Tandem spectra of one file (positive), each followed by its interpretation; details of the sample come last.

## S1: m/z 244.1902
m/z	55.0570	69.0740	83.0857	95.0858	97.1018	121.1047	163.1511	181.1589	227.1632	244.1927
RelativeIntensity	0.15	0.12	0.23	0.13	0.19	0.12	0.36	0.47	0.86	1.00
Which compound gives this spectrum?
The ion is C13H26NO3+. This ion alone may not settle the call. Elutes at 202 s.
Peak assignments: m/z 83.0857 C6H11+ | m/z 95.0858 C7H11+ | m/z 97.1018 C7H13+ | m/z 181.1589 C12H21O+ (loss of CH5NO2) | m/z 227.1632 C13H23O3+ (loss of NH3) | m/z 244.1927 precursor

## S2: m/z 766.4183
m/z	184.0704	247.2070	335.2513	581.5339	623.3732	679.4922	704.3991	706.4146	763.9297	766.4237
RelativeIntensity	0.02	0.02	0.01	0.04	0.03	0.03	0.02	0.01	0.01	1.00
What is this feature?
Not annotated. Elutes at 263 s.

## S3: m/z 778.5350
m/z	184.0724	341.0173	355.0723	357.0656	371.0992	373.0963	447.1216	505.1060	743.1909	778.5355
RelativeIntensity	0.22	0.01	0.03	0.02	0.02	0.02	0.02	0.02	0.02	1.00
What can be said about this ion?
Fragments are those of a phosphatidylcholine. Mass fits PC 36:6, C44H76NO8P, as [M+H]+. Sum composition; the individual chains are not resolved. Elutes at 334 s.
Peak assignments: m/z 184.0724 C9H12O4+• | m/z 355.0723 C19H16O5P+ | m/z 778.5355 precursor

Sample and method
Sample origin: Homo sapiens
This injection: clinical group: treatment-resistant depression; treatment: electroconvulsive therapy; material: blood plasma; method: QTOF positive mode; time: about 3 weeks, before tenth ECT
Project: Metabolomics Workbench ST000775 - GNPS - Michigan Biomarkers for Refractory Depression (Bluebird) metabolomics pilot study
